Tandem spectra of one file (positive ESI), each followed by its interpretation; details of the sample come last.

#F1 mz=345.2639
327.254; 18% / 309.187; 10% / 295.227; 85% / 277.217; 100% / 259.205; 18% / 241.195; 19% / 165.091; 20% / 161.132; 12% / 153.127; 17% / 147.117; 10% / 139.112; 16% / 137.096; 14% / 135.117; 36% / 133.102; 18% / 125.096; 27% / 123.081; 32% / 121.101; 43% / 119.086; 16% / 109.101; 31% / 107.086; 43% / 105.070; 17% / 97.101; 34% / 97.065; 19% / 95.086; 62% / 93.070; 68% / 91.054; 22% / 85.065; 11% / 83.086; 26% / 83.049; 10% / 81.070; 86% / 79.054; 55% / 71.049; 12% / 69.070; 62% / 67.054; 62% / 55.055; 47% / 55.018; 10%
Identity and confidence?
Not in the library, but it fragments like FA 18:1;O2 offset by +30.0106 = +CH2O. 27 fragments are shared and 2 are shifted. That gives C19H36O5 ([M+H]+). The formula is firmer than the structure. RT 6.3 min.
Annotated peaks: m/z 153.127 C10H17O+ | m/z 147.117 C11H15+ | m/z 139.112 C9H15O+ | m/z 137.096 C9H13O+ | m/z 135.117 C10H15+ | m/z 125.096 C8H13O+ | m/z 123.081 C8H11O+ | m/z 121.101 C9H13+ | m/z 119.086 C9H11+ | m/z 109.101 C8H13+ | m/z 107.086 C8H11+ | m/z 105.070 C8H9+ | m/z 97.101 C7H13+ | m/z 97.065 C6H9O+ | m/z 95.086 C7H11+ | m/z 93.070 C7H9+ | m/z 91.054 C7H7+ | m/z 85.065 C5H9O+ | m/z 83.086 C6H11+ | m/z 83.049 C5H7O+ | m/z 81.070 C6H9+ | m/z 79.054 C6H7+ | m/z 71.049 C4H7O+ | m/z 69.070 C5H9+ | m/z 67.054 C5H7+ | m/z 55.055 C4H7+

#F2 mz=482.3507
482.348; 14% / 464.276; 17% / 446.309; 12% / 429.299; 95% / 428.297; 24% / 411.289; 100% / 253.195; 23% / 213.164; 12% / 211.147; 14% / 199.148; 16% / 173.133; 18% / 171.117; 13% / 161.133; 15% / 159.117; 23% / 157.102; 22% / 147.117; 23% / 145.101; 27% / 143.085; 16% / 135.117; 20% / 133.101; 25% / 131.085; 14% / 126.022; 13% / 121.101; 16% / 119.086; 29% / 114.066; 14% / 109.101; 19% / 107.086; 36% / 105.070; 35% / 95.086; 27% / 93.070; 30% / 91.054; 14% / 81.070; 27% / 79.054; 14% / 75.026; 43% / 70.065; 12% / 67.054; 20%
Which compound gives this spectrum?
C27H48NO6+; most likely C27H44O6 as [M+NH4]+. No structure assigned. Class: Steroids and steroid derivatives. Confidence 0.94. RT 6.3 min.
Structure candidates for C27H44O6 [M+NH4]+, most likely first: CC(C(=O)O)C(=O)CCC(C)C1CCC2C3C(O)CC4CC(O)CCC4(C)C3CC(O)C12C (in silico) 0.08 | CC(CC=CC(CO)C(=O)O)C1CCC2C3C(O)CC4CC(O)CCC4(C)C3CC(O)C12C 0.06 | CC(CCC(O)(O)C(C)C(=O)O)C1CCC2C3C(O)C=C4CC(O)CCC4(C)C3CCC12C 0.03 | not listed 0.83
Annotated peaks: m/z 482.348 C27H48NO6+ precursor | m/z 429.299 C27H41O4+ (loss of 2 H2O + NH3) | m/z 411.289 C27H39O3+ (loss of H9NO3) | m/z 253.195 C19H25+ | m/z 213.164 C16H21+ | m/z 211.147 C16H19+ | m/z 199.148 C15H19+ | m/z 173.133 C13H17+ | m/z 171.117 C13H15+ | m/z 161.133 C12H17+ | m/z 159.117 C12H15+ | m/z 157.102 C12H13+ | m/z 147.117 C11H15+ | m/z 145.101 C11H13+ | m/z 143.085 C11H11+ | m/z 135.117 C10H15+ | m/z 133.101 C10H13+ | m/z 131.085 C10H11+ | m/z 121.101 C9H13+ | m/z 119.086 C9H11+ | m/z 109.101 C8H13+ | m/z 107.086 C8H11+ | m/z 105.070 C8H9+ | m/z 95.086 C7H11+ | m/z 93.070 C7H9+ | m/z 91.054 C7H7+ | m/z 81.070 C6H9+ | m/z 79.054 C6H7+ | m/z 67.054 C5H7+

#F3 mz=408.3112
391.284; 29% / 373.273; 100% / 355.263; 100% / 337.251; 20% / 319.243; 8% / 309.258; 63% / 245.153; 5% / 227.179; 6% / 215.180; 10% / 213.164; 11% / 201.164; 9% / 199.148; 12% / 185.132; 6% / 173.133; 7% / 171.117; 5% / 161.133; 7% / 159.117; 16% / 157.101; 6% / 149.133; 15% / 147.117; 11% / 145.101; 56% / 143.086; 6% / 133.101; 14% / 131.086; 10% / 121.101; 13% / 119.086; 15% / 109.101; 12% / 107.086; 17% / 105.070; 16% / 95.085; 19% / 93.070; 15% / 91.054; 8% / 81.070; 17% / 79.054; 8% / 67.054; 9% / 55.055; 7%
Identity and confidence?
Level 2: 12-Ketolithocholic acid | C24H38O4 | [M+NH4]+ | CC(CCC(=O)O)C1CCC2C3CCC4CC(O)CCC4(C)C3CC(=O)C12C. Belongs to Steroids and steroid derivatives. RT 6.4 min.
Annotated peaks: m/z 391.284 C24H39O4+ (loss of NH3) | m/z 373.273 C24H37O3+ (loss of H2O + NH3) | m/z 355.263 C24H35O2+ (loss of 2 H2O + NH3) | m/z 309.258 C23H33+ (loss of CH9NO4) | m/z 215.180 C16H23+ | m/z 213.164 C16H21+ | m/z 201.164 C15H21+ | m/z 199.148 C15H19+ | m/z 185.132 C14H17+ | m/z 173.133 C13H17+ | m/z 171.117 C13H15+ | m/z 161.133 C12H17+ | m/z 159.117 C12H15+ | m/z 157.101 C12H13+ | m/z 149.133 C11H17+ | m/z 147.117 C11H15+ | m/z 145.101 C11H13+ | m/z 143.086 C11H11+ | m/z 133.101 C10H13+ | m/z 131.086 C10H11+ | m/z 121.101 C9H13+ | m/z 119.086 C9H11+ | m/z 109.101 C8H13+ | m/z 107.086 C8H11+ | m/z 105.070 C8H9+ | m/z 95.085 C7H11+ | m/z 93.070 C7H9+ | m/z 91.054 C7H7+ | m/z 81.070 C6H9+ | m/z 79.054 C6H7+ | m/z 67.054 C5H7+ | m/z 55.055 C4H7+

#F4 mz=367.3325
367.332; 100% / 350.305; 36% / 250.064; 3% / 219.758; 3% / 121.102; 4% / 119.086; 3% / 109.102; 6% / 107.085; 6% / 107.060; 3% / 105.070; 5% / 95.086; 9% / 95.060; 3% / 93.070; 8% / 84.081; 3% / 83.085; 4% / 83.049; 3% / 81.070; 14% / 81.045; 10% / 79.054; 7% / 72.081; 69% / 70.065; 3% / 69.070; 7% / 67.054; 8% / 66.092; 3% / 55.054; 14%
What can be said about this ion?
C22H43N2O2+; most likely C22H42N2O2 as [M+H]+. No structure assigned. Confidence 0.92. RT 6.4 min.
Annotated peaks: m/z 367.332 C22H43N2O2+ precursor | m/z 350.305 C22H40NO2+ (loss of NH3) | m/z 121.102 C9H13+ | m/z 119.086 C9H11+ | m/z 109.102 C8H13+ | m/z 107.085 C8H11+ | m/z 107.060 C6H7N2+ | m/z 105.070 C8H9+ | m/z 95.086 C7H11+ | m/z 95.060 C5H7N2+ | m/z 93.070 C7H9+ | m/z 84.081 C5H10N+ | m/z 83.085 C6H11+ | m/z 81.070 C6H9+ | m/z 81.045 C4H5N2+ | m/z 79.054 C6H7+ | m/z 72.081 C4H10N+ | m/z 70.065 C4H8N+ | m/z 69.070 C5H9+ | m/z 67.054 C5H7+ | m/z 55.054 C4H7+

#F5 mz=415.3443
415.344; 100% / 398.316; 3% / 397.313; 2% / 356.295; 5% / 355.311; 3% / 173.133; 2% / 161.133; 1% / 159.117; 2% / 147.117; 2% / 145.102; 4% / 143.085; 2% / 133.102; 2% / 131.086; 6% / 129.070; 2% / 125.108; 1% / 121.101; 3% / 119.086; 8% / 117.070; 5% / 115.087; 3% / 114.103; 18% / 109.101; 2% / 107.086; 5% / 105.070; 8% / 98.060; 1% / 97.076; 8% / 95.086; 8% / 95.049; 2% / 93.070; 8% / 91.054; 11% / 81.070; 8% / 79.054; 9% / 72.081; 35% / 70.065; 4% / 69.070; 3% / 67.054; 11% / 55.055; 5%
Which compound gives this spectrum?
Level 3: related to FA 20:5 amide of arginine, with -CO2 (-43.9898 Da). 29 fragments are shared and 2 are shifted. Formula C25H42N4O, [M+H]+. Treat the relationship as a lead only. RT 6.5 min.
Annotated peaks: m/z 415.344 C25H43N4O+ precursor | m/z 173.133 C13H17+ | m/z 159.117 C12H15+ | m/z 147.117 C11H15+ | m/z 145.102 C11H13+ | m/z 143.085 C11H11+ | m/z 133.102 C10H13+ | m/z 131.086 C10H11+ | m/z 129.070 C10H9+ | m/z 121.101 C9H13+ | m/z 119.086 C9H11+ | m/z 117.070 C9H9+ | m/z 115.087 C5H11N2O+ | m/z 114.103 C5H12N3+ | m/z 109.101 C8H13+ | m/z 107.086 C8H11+ | m/z 105.070 C8H9+ | m/z 98.060 C5H8NO+ | m/z 97.076 C5H9N2+ | m/z 95.086 C7H11+ | m/z 95.049 C6H7O+ | m/z 93.070 C7H9+ | m/z 91.054 C7H7+ | m/z 81.070 C6H9+ | m/z 79.054 C6H7+ | m/z 72.081 C4H10N+ | m/z 70.065 C4H8N+ | m/z 69.070 C5H9+ | m/z 67.054 C5H7+ | m/z 55.055 C4H7+

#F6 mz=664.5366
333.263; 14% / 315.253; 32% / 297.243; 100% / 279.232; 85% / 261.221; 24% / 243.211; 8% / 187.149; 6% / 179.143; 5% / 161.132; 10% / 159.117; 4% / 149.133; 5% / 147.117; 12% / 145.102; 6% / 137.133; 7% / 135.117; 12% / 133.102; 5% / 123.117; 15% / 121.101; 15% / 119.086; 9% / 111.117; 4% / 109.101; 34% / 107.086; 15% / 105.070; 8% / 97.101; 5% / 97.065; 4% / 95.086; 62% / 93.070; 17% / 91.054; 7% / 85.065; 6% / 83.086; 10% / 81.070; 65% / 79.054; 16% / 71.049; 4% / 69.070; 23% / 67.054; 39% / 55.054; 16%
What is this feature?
C36H74NO9+; most likely C36H70O9 as [M+NH4]+. No structure assigned. Class: Fatty Acyls. Confidence 0.96. RT 6.5 min.
Annotated peaks: m/z 333.263 C18H37O5+ | m/z 315.253 C18H35O4+ | m/z 297.243 C18H33O3+ | m/z 279.232 C18H31O2+ | m/z 261.221 C18H29O+ | m/z 243.211 C18H27+ | m/z 187.149 C14H19+ | m/z 179.143 C12H19O+ | m/z 161.132 C12H17+ | m/z 159.117 C12H15+ | m/z 149.133 C11H17+ | m/z 147.117 C11H15+ | m/z 145.102 C11H13+ | m/z 137.133 C10H17+ | m/z 135.117 C10H15+ | m/z 133.102 C10H13+ | m/z 123.117 C9H15+ | m/z 121.101 C9H13+ | m/z 119.086 C9H11+ | m/z 111.117 C8H15+ | m/z 109.101 C8H13+ | m/z 107.086 C8H11+ | m/z 105.070 C8H9+ | m/z 97.101 C7H13+ | m/z 97.065 C6H9O+ | m/z 95.086 C7H11+ | m/z 93.070 C7H9+ | m/z 91.054 C7H7+ | m/z 85.065 C5H9O+ | m/z 83.086 C6H11+ | m/z 81.070 C6H9+ | m/z 79.054 C6H7+ | m/z 71.049 C4H7O+ | m/z 69.070 C5H9+ | m/z 67.054 C5H7+ | m/z 55.054 C4H7+

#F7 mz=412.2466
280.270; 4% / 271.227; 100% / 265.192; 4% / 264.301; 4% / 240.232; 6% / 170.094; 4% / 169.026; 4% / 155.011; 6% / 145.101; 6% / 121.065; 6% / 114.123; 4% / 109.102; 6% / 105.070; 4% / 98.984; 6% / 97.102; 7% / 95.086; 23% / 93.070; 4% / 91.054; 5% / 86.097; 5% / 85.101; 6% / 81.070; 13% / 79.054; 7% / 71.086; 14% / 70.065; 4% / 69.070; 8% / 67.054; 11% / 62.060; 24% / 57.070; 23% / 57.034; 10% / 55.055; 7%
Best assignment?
Lipid: LPE 13:0 (C18H38NO7P, [M+H]+). RT 6.5 min.
Annotated peaks: m/z 271.227 C16H31O3+ | m/z 265.192 C13H30O3P+ | m/z 240.232 C15H30NO+ | m/z 155.011 C3H8O5P+ | m/z 145.101 C11H13+ | m/z 121.065 C8H9O+ | m/z 109.102 C8H13+ | m/z 105.070 C8H9+ | m/z 98.984 H4O4P+ | m/z 97.102 C7H13+ | m/z 95.086 C7H11+ | m/z 93.070 C7H9+ | m/z 91.054 C7H7+ | m/z 85.101 C6H13+ | m/z 81.070 C6H9+ | m/z 79.054 C6H7+ | m/z 71.086 C5H11+ | m/z 70.065 C4H8N+ | m/z 69.070 C5H9+ | m/z 67.054 C5H7+ | m/z 62.060 C2H8NO+ | m/z 57.070 C4H9+ | m/z 57.034 C3H5O+ | m/z 55.055 C4H7+

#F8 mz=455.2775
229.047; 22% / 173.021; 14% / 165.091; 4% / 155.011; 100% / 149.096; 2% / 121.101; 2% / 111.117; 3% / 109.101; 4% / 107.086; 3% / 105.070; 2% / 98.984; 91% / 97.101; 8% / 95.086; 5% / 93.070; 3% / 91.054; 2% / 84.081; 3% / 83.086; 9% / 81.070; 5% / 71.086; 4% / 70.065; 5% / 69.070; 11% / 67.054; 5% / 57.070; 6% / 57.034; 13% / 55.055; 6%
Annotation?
Ion formula C21H44O8P+; adduct and structure open. Class: Glycerophospholipids. Confidence 0.98. RT 6.5 min.
Annotated peaks: m/z 229.047 C6H14O7P+ | m/z 173.021 C3H10O6P+ | m/z 165.091 C10H13O2+ | m/z 155.011 C3H8O5P+ | m/z 109.101 C8H13+ | m/z 98.984 H4O4P+ | m/z 97.101 C7H13+ | m/z 95.086 C7H11+ | m/z 83.086 C6H11+ | m/z 81.070 C6H9+ | m/z 71.086 C5H11+ | m/z 69.070 C5H9+ | m/z 67.054 C5H7+ | m/z 57.070 C4H9+ | m/z 57.034 C3H5O+ | m/z 55.055 C4H7+

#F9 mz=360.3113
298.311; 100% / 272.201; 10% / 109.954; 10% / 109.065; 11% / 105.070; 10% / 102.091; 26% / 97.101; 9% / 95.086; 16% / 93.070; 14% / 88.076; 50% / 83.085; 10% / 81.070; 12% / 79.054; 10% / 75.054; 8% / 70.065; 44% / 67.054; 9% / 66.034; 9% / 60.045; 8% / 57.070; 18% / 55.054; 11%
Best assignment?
Ion formula C20H42NO4+; adduct and structure open. Confidence 0.98. RT 6.6 min.
Annotated peaks: m/z 298.311 C19H40NO+ (loss of CH2O3) | m/z 109.065 C7H9O+ | m/z 105.070 C8H9+ | m/z 97.101 C7H13+ | m/z 95.086 C7H11+ | m/z 93.070 C7H9+ | m/z 83.085 C6H11+ | m/z 81.070 C6H9+ | m/z 79.054 C6H7+ | m/z 67.054 C5H7+ | m/z 57.070 C4H9+ | m/z 55.054 C4H7+

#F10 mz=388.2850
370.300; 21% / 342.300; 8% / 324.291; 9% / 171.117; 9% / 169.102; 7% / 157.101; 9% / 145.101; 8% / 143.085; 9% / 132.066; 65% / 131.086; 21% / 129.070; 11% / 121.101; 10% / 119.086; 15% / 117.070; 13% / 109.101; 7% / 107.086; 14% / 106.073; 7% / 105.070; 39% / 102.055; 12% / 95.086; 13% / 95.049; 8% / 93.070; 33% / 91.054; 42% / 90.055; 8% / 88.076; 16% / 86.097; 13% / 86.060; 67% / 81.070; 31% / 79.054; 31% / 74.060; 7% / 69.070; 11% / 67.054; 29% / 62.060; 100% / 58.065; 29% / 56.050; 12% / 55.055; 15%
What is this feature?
Ion formula C24H38NO3+; adduct and structure open. Confidence 0.92. RT 6.6 min.
Annotated peaks: m/z 171.117 C13H15+ | m/z 169.102 C13H13+ | m/z 157.101 C12H13+ | m/z 145.101 C11H13+ | m/z 143.085 C11H11+ | m/z 132.066 C5H10NO3+ | m/z 131.086 C10H11+ | m/z 129.070 C10H9+ | m/z 121.101 C9H13+ | m/z 119.086 C9H11+ | m/z 117.070 C9H9+ | m/z 109.101 C8H13+ | m/z 107.086 C8H11+ | m/z 105.070 C8H9+ | m/z 102.055 C4H8NO2+ | m/z 95.086 C7H11+ | m/z 95.049 C6H7O+ | m/z 93.070 C7H9+ | m/z 91.054 C7H7+ | m/z 90.055 C3H8NO2+ | m/z 88.076 C4H10NO+ | m/z 86.097 C5H12N+ | m/z 86.060 C4H8NO+ | m/z 81.070 C6H9+ | m/z 79.054 C6H7+ | m/z 74.060 C3H8NO+ | m/z 69.070 C5H9+ | m/z 67.054 C5H7+ | m/z 62.060 C2H8NO+ | m/z 58.065 C3H8N+ | m/z 56.050 C3H6N+ | m/z 55.055 C4H7+

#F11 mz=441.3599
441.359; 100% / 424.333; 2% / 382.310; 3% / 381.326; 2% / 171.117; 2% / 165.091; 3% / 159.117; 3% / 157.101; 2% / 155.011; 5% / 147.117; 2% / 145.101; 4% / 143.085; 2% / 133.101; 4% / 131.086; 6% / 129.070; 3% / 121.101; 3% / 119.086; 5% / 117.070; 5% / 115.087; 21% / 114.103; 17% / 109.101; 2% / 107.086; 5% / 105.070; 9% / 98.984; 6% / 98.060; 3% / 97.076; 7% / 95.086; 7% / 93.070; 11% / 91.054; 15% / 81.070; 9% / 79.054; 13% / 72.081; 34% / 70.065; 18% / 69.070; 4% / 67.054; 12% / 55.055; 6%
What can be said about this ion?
Level 3: related to FA 22:6 amide of arginine, with -CO2 (-43.9898 Da). 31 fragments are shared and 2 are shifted. Formula C27H44N4O, [M+H]+. Treat the relationship as a lead only. RT 6.6 min.
Annotated peaks: m/z 441.359 C27H45N4O+ precursor | m/z 171.117 C13H15+ | m/z 159.117 C12H15+ | m/z 157.101 C12H13+ | m/z 147.117 C11H15+ | m/z 145.101 C11H13+ | m/z 143.085 C11H11+ | m/z 133.101 C10H13+ | m/z 131.086 C10H11+ | m/z 129.070 C10H9+ | m/z 121.101 C9H13+ | m/z 119.086 C9H11+ | m/z 117.070 C9H9+ | m/z 115.087 C5H11N2O+ | m/z 114.103 C5H12N3+ | m/z 109.101 C8H13+ | m/z 107.086 C8H11+ | m/z 105.070 C8H9+ | m/z 98.060 C5H8NO+ | m/z 97.076 C5H9N2+ | m/z 95.086 C7H11+ | m/z 93.070 C7H9+ | m/z 91.054 C7H7+ | m/z 81.070 C6H9+ | m/z 79.054 C6H7+ | m/z 72.081 C4H10N+ | m/z 70.065 C4H8N+ | m/z 69.070 C5H9+ | m/z 67.054 C5H7+ | m/z 55.055 C4H7+

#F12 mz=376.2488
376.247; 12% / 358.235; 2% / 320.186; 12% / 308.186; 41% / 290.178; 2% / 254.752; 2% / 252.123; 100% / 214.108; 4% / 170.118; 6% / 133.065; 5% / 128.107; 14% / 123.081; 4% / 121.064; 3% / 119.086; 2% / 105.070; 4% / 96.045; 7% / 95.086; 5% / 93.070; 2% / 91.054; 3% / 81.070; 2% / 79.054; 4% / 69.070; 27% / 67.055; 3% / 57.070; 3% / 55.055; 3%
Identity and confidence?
Ion formula C22H34NO4+; adduct and structure open. Confidence 0.97. RT 6.6 min.
Annotated peaks: m/z 376.247 C22H34NO4+ precursor | m/z 320.186 C18H26NO4+ (loss of C4H8) | m/z 308.186 C17H26NO4+ (loss of C5H8) | m/z 252.123 C13H18NO4+ | m/z 170.118 C9H16NO2+ | m/z 133.065 C9H9O+ | m/z 128.107 C7H14NO+ | m/z 123.081 C8H11O+ | m/z 105.070 C8H9+ | m/z 96.045 C5H6NO+ | m/z 95.086 C7H11+ | m/z 79.054 C6H7+ | m/z 69.070 C5H9+

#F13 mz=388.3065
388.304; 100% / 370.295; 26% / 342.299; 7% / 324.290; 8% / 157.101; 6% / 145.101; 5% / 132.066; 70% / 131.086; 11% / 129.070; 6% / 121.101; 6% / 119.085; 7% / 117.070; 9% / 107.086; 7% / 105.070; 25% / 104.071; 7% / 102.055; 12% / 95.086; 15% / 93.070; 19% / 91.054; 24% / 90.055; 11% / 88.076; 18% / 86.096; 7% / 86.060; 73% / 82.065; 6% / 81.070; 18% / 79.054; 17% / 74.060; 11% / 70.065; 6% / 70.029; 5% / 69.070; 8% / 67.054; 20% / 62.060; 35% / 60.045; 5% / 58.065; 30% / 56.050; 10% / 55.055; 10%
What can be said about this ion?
Best ion formula, uncertain: C21H42NO5+. Confidence 0.59. RT 6.7 min.
Structure candidates for C21H41NO5 [M+H]+, most likely first: Mycestericin F, CCCCCCC(=O)CCCCCCCCCCC(O)C(N)(CO)C(=O)O 0.17 | not listed 0.83
Annotated peaks: m/z 388.304 C21H42NO5+ precursor | m/z 370.295 C21H40NO4+ (loss of H2O) | m/z 324.290 C20H38NO2+ (loss of CH2O2 + H2O) | m/z 157.101 C12H13+ | m/z 145.101 C11H13+ | m/z 132.066 C5H10NO3+ | m/z 131.086 C10H11+ | m/z 129.070 C10H9+ | m/z 121.101 C9H13+ | m/z 119.085 C9H11+ | m/z 117.070 C9H9+ | m/z 107.086 C8H11+ | m/z 105.070 C8H9+ | m/z 104.071 C4H10NO2+ | m/z 102.055 C4H8NO2+ | m/z 95.086 C7H11+ | m/z 93.070 C7H9+ | m/z 91.054 C7H7+ | m/z 90.055 C3H8NO2+ | m/z 88.076 C4H10NO+ | m/z 86.096 C5H12N+ | m/z 86.060 C4H8NO+ | m/z 82.065 C5H8N+ | m/z 81.070 C6H9+ | m/z 79.054 C6H7+ | m/z 74.060 C3H8NO+ | m/z 70.065 C4H8N+ | m/z 70.029 C3H4NO+ | m/z 69.070 C5H9+ | m/z 67.054 C5H7+ | m/z 62.060 C2H8NO+ | m/z 60.045 C2H6NO+ | m/z 58.065 C3H8N+ | m/z 56.050 C3H6N+ | m/z 55.055 C4H7+

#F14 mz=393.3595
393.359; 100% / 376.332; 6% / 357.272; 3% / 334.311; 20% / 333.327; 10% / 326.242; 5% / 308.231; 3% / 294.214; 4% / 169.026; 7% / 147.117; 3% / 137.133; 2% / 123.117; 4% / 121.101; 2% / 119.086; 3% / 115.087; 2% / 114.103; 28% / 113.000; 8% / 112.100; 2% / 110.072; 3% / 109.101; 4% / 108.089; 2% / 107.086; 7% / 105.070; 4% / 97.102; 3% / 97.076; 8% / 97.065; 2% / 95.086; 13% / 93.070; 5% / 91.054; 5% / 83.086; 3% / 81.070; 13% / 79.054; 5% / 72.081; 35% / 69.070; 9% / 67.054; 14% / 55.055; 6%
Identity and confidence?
C23H45N4O+; most likely C23H44N4O as [M+H]+. No structure assigned. Confidence 0.89. RT 6.7 min.
Annotated peaks: m/z 393.359 C23H45N4O+ precursor | m/z 376.332 C23H42N3O+ (loss of NH3) | m/z 334.311 C22H40NO+ (loss of CH5N3) | m/z 333.327 C22H41N2+ (loss of CH4N2O) | m/z 147.117 C11H15+ | m/z 137.133 C10H17+ | m/z 123.117 C9H15+ | m/z 121.101 C9H13+ | m/z 119.086 C9H11+ | m/z 115.087 C5H11N2O+ | m/z 114.103 C5H12N3+ | m/z 110.072 C5H8N3+ | m/z 109.101 C8H13+ | m/z 107.086 C8H11+ | m/z 105.070 C8H9+ | m/z 97.102 C7H13+ | m/z 97.076 C5H9N2+ | m/z 97.065 C6H9O+ | m/z 95.086 C7H11+ | m/z 93.070 C7H9+ | m/z 91.054 C7H7+ | m/z 83.086 C6H11+ | m/z 81.070 C6H9+ | m/z 79.054 C6H7+ | m/z 72.081 C4H10N+ | m/z 69.070 C5H9+ | m/z 67.054 C5H7+ | m/z 55.055 C4H7+

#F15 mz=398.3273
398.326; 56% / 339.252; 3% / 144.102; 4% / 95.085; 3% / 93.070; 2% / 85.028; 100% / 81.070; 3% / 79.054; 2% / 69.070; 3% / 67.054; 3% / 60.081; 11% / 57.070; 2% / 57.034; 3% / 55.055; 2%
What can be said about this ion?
CAR 16:1, C23H43NO4, [M+H]+; acylcarnitine by its class-specific fragments. RT 6.7 min.
Annotated peaks: m/z 398.326 C23H44NO4+ precursor | m/z 85.028 C4H5O2+ | m/z 60.081 C3H10N+

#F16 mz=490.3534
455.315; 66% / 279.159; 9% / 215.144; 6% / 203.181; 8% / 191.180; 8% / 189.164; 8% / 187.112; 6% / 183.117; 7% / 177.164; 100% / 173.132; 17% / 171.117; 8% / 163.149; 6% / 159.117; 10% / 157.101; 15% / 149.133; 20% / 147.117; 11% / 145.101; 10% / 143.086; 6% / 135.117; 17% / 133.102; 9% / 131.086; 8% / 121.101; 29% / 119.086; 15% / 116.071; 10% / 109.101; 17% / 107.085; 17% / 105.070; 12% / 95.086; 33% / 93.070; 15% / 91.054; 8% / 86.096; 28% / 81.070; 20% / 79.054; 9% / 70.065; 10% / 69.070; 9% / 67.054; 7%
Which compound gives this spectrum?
Ion formula C29H48NO5+; adduct and structure open. Confidence 1.00. RT 6.7 min.
Annotated peaks: m/z 455.315 C29H43O4+ (loss of H2O + NH3) | m/z 279.159 C16H23O4+ | m/z 215.144 C15H19O+ | m/z 191.180 C14H23+ | m/z 189.164 C14H21+ | m/z 187.112 C13H15O+ | m/z 183.117 C14H15+ | m/z 177.164 C13H21+ | m/z 173.132 C13H17+ | m/z 171.117 C13H15+ | m/z 163.149 C12H19+ | m/z 159.117 C12H15+ | m/z 157.101 C12H13+ | m/z 149.133 C11H17+ | m/z 147.117 C11H15+ | m/z 145.101 C11H13+ | m/z 143.086 C11H11+ | m/z 135.117 C10H15+ | m/z 133.102 C10H13+ | m/z 131.086 C10H11+ | m/z 121.101 C9H13+ | m/z 119.086 C9H11+ | m/z 109.101 C8H13+ | m/z 107.085 C8H11+ | m/z 105.070 C8H9+ | m/z 95.086 C7H11+ | m/z 93.070 C7H9+ | m/z 91.054 C7H7+ | m/z 81.070 C6H9+ | m/z 79.054 C6H7+ | m/z 69.070 C5H9+ | m/z 67.054 C5H7+

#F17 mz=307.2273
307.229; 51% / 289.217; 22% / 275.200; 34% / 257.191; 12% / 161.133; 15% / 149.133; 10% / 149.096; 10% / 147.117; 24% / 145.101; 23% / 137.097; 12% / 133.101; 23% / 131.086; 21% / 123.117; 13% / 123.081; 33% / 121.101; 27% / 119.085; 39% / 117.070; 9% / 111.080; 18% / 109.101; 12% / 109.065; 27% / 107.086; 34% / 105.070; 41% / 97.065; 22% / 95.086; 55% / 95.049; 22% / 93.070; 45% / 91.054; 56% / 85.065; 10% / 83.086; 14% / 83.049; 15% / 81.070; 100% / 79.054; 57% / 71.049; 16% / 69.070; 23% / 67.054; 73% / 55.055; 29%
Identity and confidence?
Ion formula C19H31O3+; adduct and structure open. Confidence 1.00. RT 6.7 min.
Annotated peaks: m/z 307.229 C19H31O3+ precursor | m/z 289.217 C19H29O2+ (loss of H2O) | m/z 275.200 C18H27O2+ (loss of CH4O) | m/z 257.191 C18H25O+ (loss of CH6O2) | m/z 161.133 C12H17+ | m/z 149.133 C11H17+ | m/z 149.096 C10H13O+ | m/z 147.117 C11H15+ | m/z 145.101 C11H13+ | m/z 137.097 C9H13O+ | m/z 133.101 C10H13+ | m/z 131.086 C10H11+ | m/z 123.117 C9H15+ | m/z 123.081 C8H11O+ | m/z 121.101 C9H13+ | m/z 119.085 C9H11+ | m/z 117.070 C9H9+ | m/z 111.080 C7H11O+ | m/z 109.101 C8H13+ | m/z 109.065 C7H9O+ | m/z 107.086 C8H11+ | m/z 105.070 C8H9+ | m/z 97.065 C6H9O+ | m/z 95.086 C7H11+ | m/z 95.049 C6H7O+ | m/z 93.070 C7H9+ | m/z 91.054 C7H7+ | m/z 85.065 C5H9O+ | m/z 83.086 C6H11+ | m/z 83.049 C5H7O+ | m/z 81.070 C6H9+ | m/z 79.054 C6H7+ | m/z 71.049 C4H7O+ | m/z 69.070 C5H9+ | m/z 67.054 C5H7+ | m/z 55.055 C4H7+

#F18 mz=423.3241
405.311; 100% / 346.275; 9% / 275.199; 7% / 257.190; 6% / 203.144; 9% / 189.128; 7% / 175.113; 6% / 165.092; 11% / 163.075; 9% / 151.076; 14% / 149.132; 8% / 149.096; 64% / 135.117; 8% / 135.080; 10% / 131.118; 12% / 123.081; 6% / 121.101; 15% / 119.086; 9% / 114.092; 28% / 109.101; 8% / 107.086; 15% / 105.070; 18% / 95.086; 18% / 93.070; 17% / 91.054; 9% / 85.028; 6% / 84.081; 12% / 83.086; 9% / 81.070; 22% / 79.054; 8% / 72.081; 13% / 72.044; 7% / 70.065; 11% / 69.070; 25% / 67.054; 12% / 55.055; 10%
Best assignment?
Ion formula C24H43N2O4+; adduct and structure open. Confidence 0.92. RT 6.7 min.
Annotated peaks: m/z 405.311 C24H41N2O3+ (loss of H2O) | m/z 346.275 C22H36NO2+ (loss of C2H7NO2) | m/z 203.144 C14H19O+ | m/z 189.128 C13H17O+ | m/z 175.113 C12H15O+ | m/z 165.092 C10H13O2+ | m/z 163.075 C10H11O2+ | m/z 151.076 C9H11O2+ | m/z 149.132 C11H17+ | m/z 149.096 C10H13O+ | m/z 135.117 C10H15+ | m/z 135.080 C9H11O+ | m/z 131.118 C6H15N2O+ | m/z 123.081 C8H11O+ | m/z 121.101 C9H13+ | m/z 119.086 C9H11+ | m/z 114.092 C6H12NO+ | m/z 109.101 C8H13+ | m/z 107.086 C8H11+ | m/z 105.070 C8H9+ | m/z 95.086 C7H11+ | m/z 93.070 C7H9+ | m/z 91.054 C7H7+ | m/z 85.028 C4H5O2+ | m/z 84.081 C5H10N+ | m/z 83.086 C6H11+ | m/z 81.070 C6H9+ | m/z 79.054 C6H7+ | m/z 72.081 C4H10N+ | m/z 72.044 C3H6NO+ | m/z 70.065 C4H8N+ | m/z 69.070 C5H9+ | m/z 67.054 C5H7+ | m/z 55.055 C4H7+

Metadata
Species: Mus musculus
Instrument: Q Exactive
Study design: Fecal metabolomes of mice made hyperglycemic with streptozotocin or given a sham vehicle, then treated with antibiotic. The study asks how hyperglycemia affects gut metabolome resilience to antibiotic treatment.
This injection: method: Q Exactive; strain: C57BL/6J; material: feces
Dataset: Hyperglycemic Gut Antibiotic Resilience
